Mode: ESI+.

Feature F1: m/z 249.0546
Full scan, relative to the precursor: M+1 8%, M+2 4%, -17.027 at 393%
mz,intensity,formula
110.060,4,
152.071,97,C8H10NO2+ (*Oc1ccc(NC(C)=O)cc1)
232.028,100,C8H10NO5S+ (loss of NH3)
Which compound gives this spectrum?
C8H9NO5S, seen as [M+NH4]+; assigned to Paracetamol sulfate, CC(=O)Nc1ccc(OS(=O)(=O)O)cc1. Likely class: Organic sulfuric acids and derivatives. (p = 0.96). Eluted at 1.7 min. Energy setting: 30.
Ranked candidates for C8H9NO5S [M+NH4]+: 0.96 Paracetamol sulfate, CC(=O)Nc1ccc(OS(=O)(=O)O)cc1 | 0.04 none of these

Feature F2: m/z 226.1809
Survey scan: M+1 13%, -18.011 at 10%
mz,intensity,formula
55.055,6,C4H7+ (loss of C9H17NO2)
57.070,9,C4H9+ (loss of C9H15NO2)
67.055,24,C5H7+ (loss of C8H17NO2)
69.070,7,C5H9+ (loss of C8H15NO2)
79.055,9,C6H7+ (loss of C7H17NO2)
81.070,76,C6H9+ (loss of C7H15NO2)
83.086,24,C6H11+ (loss of C7H13NO2)
93.070,30,C7H9+ (loss of C6H15NO2)
95.086,74,C7H11+ (loss of C6H13NO2)
97.065,8,C6H9O+ (loss of C7H15NO)
97.101,20,C7H13+ (loss of C6H11NO2)
107.086,47,C8H11+ (loss of C5H13NO2)
109.065,5,C7H9O+ (loss of C6H15NO)
109.101,11,C8H13+ (loss of C5H11NO2)
111.081,7,C7H11O+ (loss of C6H13NO)
114.092,5,C6H12NO+ (loss of C7H12O)
121.101,20,C9H13+ (loss of C4H11NO2)
131.086,27,C10H11+ (loss of C3H13NO2)
133.101,6,C10H13+ (loss of C3H11NO2)
145.102,5,C11H13+ (loss of C2H11NO2)
147.118,8,C11H15+ (loss of C2H9NO2)
149.133,9,C11H17+ (loss of C2H7NO2)
163.149,43,C12H19+ (loss of CH5NO2)
173.133,74,C13H17+ (loss of 2 H2O + NH3)
180.175,41,C12H22N+ (loss of CH2O2)
181.057,5,
181.158,8,C12H21O+ (loss of CH3NO)
191.143,11,C13H19O+ (loss of H2O + NH3)
198.145,4,
208.171,6,C13H22NO+ (loss of H2O)
209.154,28,C13H21O2+ (loss of NH3)
226.181,100,precursor
Annotation?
The ion is C13H24NO2+. (p = 1.00). Eluted at 1.7 min. Energy setting: 30.

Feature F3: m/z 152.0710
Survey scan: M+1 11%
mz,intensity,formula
90.063,2,
110.060,61,C6H8NO+ (loss of C2H2O)
134.060,1,
152.071,100,precursor
What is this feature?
The ion is C8H10NO2+. May be an in-source fragment. (p = 1.00). Eluted at 1.7 min. Energy setting: 30.

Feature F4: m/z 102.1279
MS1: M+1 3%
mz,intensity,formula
58.066,6,C3H8N+ (loss of C3H8)
59.025,1,
60.045,1,
60.081,42,C3H10N+ (loss of C3H6)
72.081,1,
74.060,2,
74.097,10,C4H12N+ (loss of C2H4)
102.128,100,precursor
Which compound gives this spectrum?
The ion is C6H16N+. Likely class: Organonitrogen compounds. (p = 1.00). Eluted at 1.7 min. Energy setting: 30.

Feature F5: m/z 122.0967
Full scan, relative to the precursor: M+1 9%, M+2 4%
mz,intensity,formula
79.054,1,C6H7+ (loss of C2H5N)
81.070,1,C6H9+ (loss of C2H3N)
107.073,1,C7H9N+•
122.097,100,precursor
Identity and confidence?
The ion is C8H12N+. (p = 1.00). Eluted at 1.7 min. Energy setting: 30.

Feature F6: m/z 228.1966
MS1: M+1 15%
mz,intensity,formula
55.055,19,C4H7+ (loss of C9H19NO2)
67.055,30,C5H7+ (loss of C8H19NO2)
69.070,27,C5H9+ (loss of C8H17NO2)
71.049,10,C4H7O+ (loss of C9H19NO)
81.070,43,C6H9+ (loss of C7H17NO2)
83.086,48,C6H11+ (loss of C7H15NO2)
85.065,7,C5H9O+ (loss of C8H17NO)
93.070,5,C7H9+ (loss of C6H17NO2)
95.086,100,C7H11+ (loss of C6H15NO2)
97.101,38,C7H13+ (loss of C6H13NO2)
109.101,87,C8H13+ (loss of C5H13NO2)
111.081,18,C7H11O+ (loss of C6H15NO)
119.086,19,C9H11+ (loss of C4H15NO2)
133.102,19,C10H13+ (loss of C3H13NO2)
135.118,6,C10H15+ (loss of C3H11NO2)
137.097,8,
141.001,18,
147.117,10,C11H15+ (loss of C2H11NO2)
151.148,8,C11H19+ (loss of C2H7NO2)
170.027,7,
172.043,8,
175.149,95,C13H19+ (loss of 2 H2O + NH3)
193.159,41,C13H21O+ (loss of H2O + NH3)
211.170,10,C13H23O2+ (loss of NH3)
228.197,25,precursor
Identity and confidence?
The ion is C13H26NO2+. Likely class: Fatty Acyls. (p = 1.00). Eluted at 1.7 min. Energy setting: 30.

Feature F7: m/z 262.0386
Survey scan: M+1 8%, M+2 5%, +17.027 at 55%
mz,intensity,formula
108.045,43,C6H6NO+ (loss of C3H6O5S)
140.071,11,C7H10NO2+ (loss of C2H2O4S)
150.055,4,
167.058,4,
181.074,2,
182.082,100,C9H12NO3+ (loss of SO3)
262.039,19,precursor
Which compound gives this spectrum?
Likely formula C9H11NO6S ([M+H]+, ion C9H12NO6S+). Likely class: Organic sulfuric acids and derivatives. (p = 1.00). Eluted at 1.7 min. Energy setting: 30.
Ranked candidates for C9H11NO6S [M+H]+: 0.44 (4-acetamido-2-methoxyphenyl) hydrogen sulfate, COc1cc(NC(C)=O)ccc1OS(=O)(=O)O | 0.08 COc1ccc(NC(C)=O)cc1OS(=O)(=O)O (in silico) | 0.48 none of these

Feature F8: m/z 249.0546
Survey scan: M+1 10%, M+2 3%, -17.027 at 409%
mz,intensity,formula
110.061,3,
152.071,95,C8H10NO2+ (*Oc1ccc(NC(C)=O)cc1)
197.190,6,
232.001,3,
232.028,100,C8H10NO5S+ (loss of NH3)
Identity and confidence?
C8H9NO5S, seen as [M+NH4]+; assigned to Paracetamol sulfate, CC(=O)Nc1ccc(OS(=O)(=O)O)cc1. Likely class: Organic sulfuric acids and derivatives. (p = 0.96). Eluted at 1.8 min. Energy setting: 30.
Ranked candidates for C8H9NO5S [M+NH4]+: 0.96 Paracetamol sulfate, CC(=O)Nc1ccc(OS(=O)(=O)O)cc1 | 0.04 none of these

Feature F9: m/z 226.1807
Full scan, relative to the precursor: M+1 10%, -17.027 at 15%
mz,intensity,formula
55.054,12,C4H7+ (loss of C9H17NO2)
57.070,12,C4H9+ (loss of C9H15NO2)
59.891,7,
61.978,8,
67.054,40,C5H7+ (loss of C8H17NO2)
69.070,13,C5H9+ (loss of C8H15NO2)
79.054,28,C6H7+ (loss of C7H17NO2)
81.070,94,C6H9+ (loss of C7H15NO2)
83.050,7,C5H7O+ (loss of C8H17NO)
83.086,36,C6H11+ (loss of C7H13NO2)
93.070,35,C7H9+ (loss of C6H15NO2)
95.086,93,C7H11+ (loss of C6H13NO2)
97.065,14,C6H9O+ (loss of C7H15NO)
97.102,9,C7H13+ (loss of C6H11NO2)
99.081,9,C6H11O+ (loss of C7H13NO)
107.086,67,C8H11+ (loss of C5H13NO2)
109.101,15,C8H13+ (loss of C5H11NO2)
111.081,11,C7H11O+ (loss of C6H13NO)
121.102,28,C9H13+ (loss of C4H11NO2)
131.086,17,C10H11+ (loss of C3H13NO2)
135.117,9,C10H15+ (loss of C3H9NO2)
147.117,13,C11H15+ (loss of C2H9NO2)
149.133,30,C11H17+ (loss of C2H7NO2)
152.098,11,
163.148,65,C12H19+ (loss of CH5NO2)
173.132,97,C13H17+ (loss of 2 H2O + NH3)
180.175,37,C12H22N+ (loss of CH2O2)
184.044,7,
191.144,29,C13H19O+ (loss of H2O + NH3)
209.153,33,C13H21O2+ (loss of NH3)
226.181,100,precursor
Annotation?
The ion is C13H24NO2+. (p = 1.00). Eluted at 1.8 min. Energy setting: 30.

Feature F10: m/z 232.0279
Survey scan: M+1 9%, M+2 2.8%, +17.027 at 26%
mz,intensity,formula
110.060,11,C6H8NO+ (loss of C2H2O4S)
152.071,100,C8H10NO2+ (*Oc1ccc(NC(C)=O)cc1)
232.028,20,precursor
Which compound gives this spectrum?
C8H9NO5S, seen as [M+H]+; assigned to Paracetamol sulfate, CC(=O)Nc1ccc(OS(=O)(=O)O)cc1. Likely class: Organic sulfuric acids and derivatives. (p = 0.91). Eluted at 1.8 min. Energy setting: 30.
Ranked candidates for C8H9NO5S [M+H]+: 0.91 Paracetamol sulfate, CC(=O)Nc1ccc(OS(=O)(=O)O)cc1 | 0.09 none of these

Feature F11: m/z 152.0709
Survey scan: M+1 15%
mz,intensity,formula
89.060,4,
90.063,6,
110.060,60,C6H8NO+ (loss of C2H2O)
152.071,100,precursor
Which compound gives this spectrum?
The ion is C8H10NO2+. May be an in-source fragment. (p = 1.00). Eluted at 1.8 min. Energy setting: 30.

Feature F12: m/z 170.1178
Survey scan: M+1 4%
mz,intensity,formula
55.018,3,C3H3O+ (loss of C6H13NO)
55.055,17,C4H7+ (loss of C5H9NO2)
67.054,14,C5H7+ (loss of C4H9NO2)
69.034,4,C4H5O+ (loss of C5H11NO)
69.070,6,C5H9+ (loss of C4H7NO2)
72.045,3,C3H6NO+ (loss of C6H10O)
79.054,20,C6H7+ (loss of C3H9NO2)
81.070,4,C6H9+ (loss of C3H7NO2)
83.086,45,C6H11+ (loss of C3H5NO2)
85.952,3,
86.060,4,C4H8NO+ (loss of C5H8O)
92.050,13,C6H6N+ (loss of C3H10O2)
93.058,6,
93.070,21,C7H9+ (loss of C2H7NO2)
95.050,4,C6H7O+ (loss of C3H9NO)
97.101,59,C7H13+ (loss of C2H3NO2)
100.112,4,C6H14N+ (loss of C3H2O2)
107.086,49,C8H11+ (loss of CH5NO2)
109.101,4,C8H13+ (loss of CH3NO2)
110.024,23,
110.096,4,C7H12N+ (loss of C2H4O2)
111.080,16,C7H11O+ (loss of C2H5NO)
124.112,25,C8H14N+ (loss of CH2O2)
125.096,57,C8H13O+ (loss of CH3NO)
128.107,4,C7H14NO+ (loss of C2H2O)
135.081,34,C9H11O+ (loss of H2O + NH3)
141.001,5,
142.123,22,C8H16NO+ (loss of CO)
143.007,3,
152.107,13,C9H14NO+ (loss of H2O)
153.091,40,C9H13O2+ (loss of NH3)
170.117,100,precursor
Annotation?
The ion is C9H16NO2+. (p = 1.00). Eluted at 1.8 min. Energy setting: 30.

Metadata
Species: Homo sapiens
Instrument: Thermo Q Exactive Plus Orbitrap
Study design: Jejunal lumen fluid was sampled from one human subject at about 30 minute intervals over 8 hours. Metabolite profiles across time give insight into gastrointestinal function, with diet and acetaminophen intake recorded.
Method: HILIC, positive mode
Time: time point 7
Material: jejunum lumen supernatant
Sample: factor: Time point 7
Title: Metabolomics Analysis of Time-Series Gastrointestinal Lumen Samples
